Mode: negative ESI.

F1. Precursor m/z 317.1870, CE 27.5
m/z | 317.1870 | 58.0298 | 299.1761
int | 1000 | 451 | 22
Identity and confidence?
C18H25N2O3-; most likely C18H26N2O3 as [M-H]-. No structure assigned. Confidence 0.80.

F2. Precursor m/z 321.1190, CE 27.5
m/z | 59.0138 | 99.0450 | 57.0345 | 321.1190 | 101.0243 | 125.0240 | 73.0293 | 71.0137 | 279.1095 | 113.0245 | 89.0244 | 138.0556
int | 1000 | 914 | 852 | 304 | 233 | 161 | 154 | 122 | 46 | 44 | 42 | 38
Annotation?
Composition C13H21O9-; not identified further. Confidence 0.99.

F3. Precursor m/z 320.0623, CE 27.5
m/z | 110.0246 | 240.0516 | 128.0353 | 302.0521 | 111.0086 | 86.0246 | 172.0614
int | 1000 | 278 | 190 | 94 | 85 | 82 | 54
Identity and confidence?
C11H14NO10-; most likely C11H15NO10 as [M-H]-. No structure assigned. Likely class: Carboxylic acids and derivatives. Confidence 1.00.
Candidates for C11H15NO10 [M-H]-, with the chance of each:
  O=C(O)CCC(NC(=O)CC(O)(CC(=O)O)C(=O)O)C(=O)O 47%
  O=C(O)CCC(NC(=O)C(O)(CC(=O)O)CC(=O)O)C(=O)O 30%
  other 23%

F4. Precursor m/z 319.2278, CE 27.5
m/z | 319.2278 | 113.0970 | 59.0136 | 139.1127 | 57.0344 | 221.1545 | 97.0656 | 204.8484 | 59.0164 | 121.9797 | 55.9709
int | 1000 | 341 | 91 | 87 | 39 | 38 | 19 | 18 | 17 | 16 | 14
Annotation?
Composition C20H31O3-; not identified further. Confidence 1.00.

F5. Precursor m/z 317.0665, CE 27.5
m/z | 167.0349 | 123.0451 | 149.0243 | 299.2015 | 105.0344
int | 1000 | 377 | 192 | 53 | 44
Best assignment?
[M-H]- of C16H14O7: Cc1cc(O)cc(O)c1C(=O)Oc1cc(O)cc(C)c1C(=O)O, or an isomer much like it. Confidence 0.94.
Candidates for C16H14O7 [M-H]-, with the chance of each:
  Lecanoric Acid, Cc1cc(OC(=O)c2c(C)cc(O)cc2O)cc(O)c1C(=O)O 30%
  Cc1cc(O)cc(O)c1C(=O)Oc1cc(O)cc(C)c1C(=O)O 8%
  other 62%

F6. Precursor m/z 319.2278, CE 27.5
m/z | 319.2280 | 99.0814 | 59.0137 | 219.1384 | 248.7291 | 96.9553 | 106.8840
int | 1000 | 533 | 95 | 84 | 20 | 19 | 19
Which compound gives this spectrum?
Composition C20H31O3-; not identified further. Confidence 1.00.

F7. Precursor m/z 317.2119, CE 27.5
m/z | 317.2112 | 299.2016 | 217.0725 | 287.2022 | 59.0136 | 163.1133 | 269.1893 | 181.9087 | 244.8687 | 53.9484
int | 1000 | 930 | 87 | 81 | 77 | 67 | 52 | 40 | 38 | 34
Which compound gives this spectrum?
Composition C20H29O3-; not identified further. Confidence 1.00.

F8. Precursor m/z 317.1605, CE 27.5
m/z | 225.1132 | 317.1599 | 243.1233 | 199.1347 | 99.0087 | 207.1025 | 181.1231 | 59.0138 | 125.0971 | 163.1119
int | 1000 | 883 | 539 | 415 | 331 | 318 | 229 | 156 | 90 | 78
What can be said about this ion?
Composition C15H25O7-; not identified further. Confidence 1.00.

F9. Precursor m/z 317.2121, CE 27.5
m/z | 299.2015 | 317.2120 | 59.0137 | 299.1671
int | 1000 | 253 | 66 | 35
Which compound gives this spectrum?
Composition C20H29O3-; not identified further. Confidence 1.00.

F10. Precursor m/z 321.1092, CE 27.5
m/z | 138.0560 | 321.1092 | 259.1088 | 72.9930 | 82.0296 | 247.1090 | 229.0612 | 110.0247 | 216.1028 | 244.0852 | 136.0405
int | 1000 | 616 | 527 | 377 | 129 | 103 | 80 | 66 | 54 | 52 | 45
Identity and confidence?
C15H17N2O6-; most likely C15H18N2O6 as [M-H]-. No structure assigned. Confidence 0.96.

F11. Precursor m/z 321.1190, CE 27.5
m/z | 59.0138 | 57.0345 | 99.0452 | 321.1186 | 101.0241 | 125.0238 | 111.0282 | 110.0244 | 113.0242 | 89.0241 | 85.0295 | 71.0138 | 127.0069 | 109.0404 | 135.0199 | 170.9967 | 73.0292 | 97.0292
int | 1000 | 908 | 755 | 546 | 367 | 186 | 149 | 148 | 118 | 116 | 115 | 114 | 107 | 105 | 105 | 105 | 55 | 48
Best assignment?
C13H21O9-; most likely C13H22O9 as [M-H]-. No structure assigned. Confidence 0.96.

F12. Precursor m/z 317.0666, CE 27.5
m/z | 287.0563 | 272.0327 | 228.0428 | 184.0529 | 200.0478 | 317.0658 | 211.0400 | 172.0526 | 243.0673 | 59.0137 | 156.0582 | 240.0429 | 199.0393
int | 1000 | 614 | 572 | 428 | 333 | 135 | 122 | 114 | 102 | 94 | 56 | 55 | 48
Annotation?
C16H13O7-; most likely C16H14O7 as [M-H]-. No structure assigned. Confidence 0.99.

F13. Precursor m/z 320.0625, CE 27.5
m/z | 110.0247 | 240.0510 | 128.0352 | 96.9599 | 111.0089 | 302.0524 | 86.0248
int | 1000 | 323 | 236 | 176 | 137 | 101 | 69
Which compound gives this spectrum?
C11H14NO10-; most likely C11H15NO10 as [M-H]-. No structure assigned. Confidence 0.99.
Candidates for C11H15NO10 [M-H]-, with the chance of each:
  O=C(O)CCC(NC(=O)CC(O)(CC(=O)O)C(=O)O)C(=O)O 47%
  O=C(O)CCC(NC(=O)C(O)(CC(=O)O)CC(=O)O)C(=O)O 30%
  other 23%

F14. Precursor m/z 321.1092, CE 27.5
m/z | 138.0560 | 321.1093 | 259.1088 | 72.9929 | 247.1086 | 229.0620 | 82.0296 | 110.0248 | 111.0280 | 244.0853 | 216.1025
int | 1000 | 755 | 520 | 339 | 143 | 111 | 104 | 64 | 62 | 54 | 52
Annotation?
C15H17N2O6-; most likely C15H18N2O6 as [M-H]-. No structure assigned. Confidence 0.96.

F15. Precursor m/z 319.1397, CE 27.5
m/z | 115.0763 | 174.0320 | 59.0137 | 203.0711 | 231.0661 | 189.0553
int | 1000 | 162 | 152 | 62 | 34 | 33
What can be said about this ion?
Composition C14H23O8-; not identified further. Confidence 1.00.

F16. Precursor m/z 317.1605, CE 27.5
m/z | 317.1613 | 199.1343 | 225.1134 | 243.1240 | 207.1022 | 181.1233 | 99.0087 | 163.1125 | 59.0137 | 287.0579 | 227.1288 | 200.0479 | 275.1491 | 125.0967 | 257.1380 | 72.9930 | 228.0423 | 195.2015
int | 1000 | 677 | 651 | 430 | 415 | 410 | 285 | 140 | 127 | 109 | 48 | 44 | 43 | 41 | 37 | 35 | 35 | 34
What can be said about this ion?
Composition C15H25O7-; not identified further. Confidence 1.00.

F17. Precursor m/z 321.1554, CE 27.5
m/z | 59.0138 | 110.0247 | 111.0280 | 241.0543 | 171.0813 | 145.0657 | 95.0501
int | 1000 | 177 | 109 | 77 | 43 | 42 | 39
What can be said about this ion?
Composition C14H25O8-; not identified further. Confidence 1.00.

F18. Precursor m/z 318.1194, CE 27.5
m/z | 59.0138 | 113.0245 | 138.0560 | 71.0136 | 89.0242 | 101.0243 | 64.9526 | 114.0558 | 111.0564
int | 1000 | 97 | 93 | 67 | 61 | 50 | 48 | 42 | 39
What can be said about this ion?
C13H20NO8-; most likely C13H21NO8 as [M-H]-. No structure assigned. Confidence 0.96.

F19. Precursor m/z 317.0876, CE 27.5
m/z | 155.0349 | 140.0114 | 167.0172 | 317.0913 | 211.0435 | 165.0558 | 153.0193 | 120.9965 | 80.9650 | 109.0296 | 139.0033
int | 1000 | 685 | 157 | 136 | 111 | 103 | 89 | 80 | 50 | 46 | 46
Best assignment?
C13H17O9-; most likely C13H18O9 as [M-H]-. No structure assigned. Confidence 0.95.

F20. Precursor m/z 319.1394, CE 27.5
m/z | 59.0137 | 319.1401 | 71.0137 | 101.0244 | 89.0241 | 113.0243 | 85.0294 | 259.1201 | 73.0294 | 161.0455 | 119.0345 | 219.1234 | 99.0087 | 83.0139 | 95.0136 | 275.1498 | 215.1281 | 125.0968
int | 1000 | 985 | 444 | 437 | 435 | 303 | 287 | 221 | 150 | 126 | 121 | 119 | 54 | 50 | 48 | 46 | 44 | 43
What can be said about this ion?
Composition C14H23O8-; not identified further. Confidence 1.00.

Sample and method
Study organism: Selaginella moellendorffii
Instrument: Q Exactive
Data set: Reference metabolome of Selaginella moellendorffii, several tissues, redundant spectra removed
